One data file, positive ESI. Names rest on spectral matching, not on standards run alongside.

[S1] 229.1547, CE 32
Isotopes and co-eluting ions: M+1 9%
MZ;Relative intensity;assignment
58.0653;0.01;C3H8N+
60.0812;0.01;C3H10N+
70.0652;0.04;C4H8N+
100.0757;0.09;C5H10NO+
114.0549;0.01;C5H8NO2+
116.0703;0.01;C5H10NO2+
124.0762;0.01;C7H10NO+
142.0865;0.12;C7H12NO2+ loss of C4H9NO
163.0182;0.01;
169.1335;0.05;C9H17N2O+ loss of C2H4O2
170.0823;0.01;C8H12NO3+ loss of C3H9N
192.9813;0.01;
210.9918;0.01;
229.1548;1.00;precursor
Annotation: Composition C11H21N2O3+; not identified further. It comes off at 76 s.
Structure candidates, most likely first: Tmap, CC(C(=O)N1CCCC1C(=O)[O-])[N+](C)(C)C as [M]+, p=9%; C[N+](C)(C)CC(=O)N1CCCC1CC(=O)O as [M]+ (in silico), p=6%; not listed, p=85%

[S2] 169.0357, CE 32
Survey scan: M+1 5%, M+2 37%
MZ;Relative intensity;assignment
51.9791;0.01;
98.0351;0.02;C3H4N3O+ loss of C2HNO2
126.0294;0.04;C4H4N3O2+ loss of HNCO
141.0409;0.18;C4H5N4O2+ loss of CO
152.0093;0.09;
169.0357;1.00;precursor
Annotation: Composition C5H5N4O3+; not identified further. Class: Imidazopyrimidines. It comes off at 74 s.

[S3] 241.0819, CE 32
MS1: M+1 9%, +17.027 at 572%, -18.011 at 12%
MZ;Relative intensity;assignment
56.0499;0.01;
84.0445;1.00;C4H6NO+
102.0552;0.02;
129.0662;0.01;
130.0500;0.58;C5H8NO3+
167.0825;0.02;
195.0771;0.03;
213.0874;0.01;
241.0818;0.39;precursor
Annotation: Composition C10H13N2O5+; not identified further. Class: Carboxylic acids and derivatives. It comes off at 76 s.

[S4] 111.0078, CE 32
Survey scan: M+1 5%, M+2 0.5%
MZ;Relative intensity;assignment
55.0183;0.04;
68.9973;1.00;C3HO2+ loss of C2H2O
111.0077;0.18;precursor
Annotation: Composition C5H3O3+; not identified further. Possibly formed in the source. It comes off at 75 s.

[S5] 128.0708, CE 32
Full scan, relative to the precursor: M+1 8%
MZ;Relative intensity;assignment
68.9973;1.00;C3HO2+ loss of C3H9N
82.0652;0.07;C5H8N+ loss of CH2O2
87.0078;0.12;
111.0080;0.02;
128.0706;0.06;precursor
Annotation: Composition C6H10NO2+; not identified further. It comes off at 74 s.

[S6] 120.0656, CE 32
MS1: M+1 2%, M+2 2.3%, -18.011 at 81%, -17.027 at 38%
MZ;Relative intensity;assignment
56.0498;0.44;C3H6N+ loss of CH2O2 + H2O
57.0338;0.04;C3H5O+ loss of CH5NO2
74.0601;1.00;C3H8NO+ loss of CH2O2
84.0443;0.09;C4H6NO+ loss of 2 H2O
93.0696;0.02;
102.0552;0.29;C4H8NO2+ loss of H2O
103.0537;0.02;
Annotation: Likely formula C4H9NO3 ([M+H]+, ion C4H10NO3+). Class: Carboxylic acids and derivatives. It comes off at 74 s.
Structure candidates for C4H9NO3 [M+H]+, most likely first: threonine, CC(O)C(N)C(=O)O, p=16%; not listed, p=84%

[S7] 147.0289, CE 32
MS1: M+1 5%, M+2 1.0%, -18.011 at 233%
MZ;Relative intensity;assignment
68.9970;0.44;C3HO2+ loss of C2H6O3
87.0076;0.37;C3H3O3+ loss of C2H4O2
109.9249;0.13;
111.0071;0.31;C5H3O3+ loss of 2 H2O
129.0185;1.00;C5H5O4+ loss of H2O
Annotation: Composition C5H7O5+; not identified further. Possibly formed in the source. It comes off at 75 s.

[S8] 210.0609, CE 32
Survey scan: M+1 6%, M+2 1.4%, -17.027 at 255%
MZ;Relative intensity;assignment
111.0080;0.08;C5H3O3+ loss of CH9NO4
129.0183;1.00;C5H5O4+ loss of CH7NO3
129.0398;0.04;
139.0026;0.50;
147.0287;0.53;C5H7O5+ loss of CH5NO2
157.0135;0.39;C6H5O5+ loss of 2 H2O + NH3
175.0237;0.60;C6H7O6+ loss of H2O + NH3
181.8816;0.03;
193.0353;0.06;C6H9O7+ loss of NH3
Annotation: Neutral formula C6H8O7 ([M+NH4]+); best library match Citric acid, SMILES O=C(O)CC(O)(CC(=O)O)C(=O)O. Compound class: Carboxylic acids and derivatives. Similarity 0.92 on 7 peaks. It comes off at 75 s.

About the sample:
Species: Homo sapiens
Mass spectrometer: Thermo Q Exactive HF-X Orbitrap
Preparation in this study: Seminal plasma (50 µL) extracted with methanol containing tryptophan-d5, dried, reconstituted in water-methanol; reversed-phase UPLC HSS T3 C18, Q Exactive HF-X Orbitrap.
Sample: birth outcome: Live birth; clinical group: normal semen quality; material: seminal plasma; chromatography: Reversed phase; Acquity UPLC HSS T3 C18 (100 x 2.1mm, 1.8um)
Data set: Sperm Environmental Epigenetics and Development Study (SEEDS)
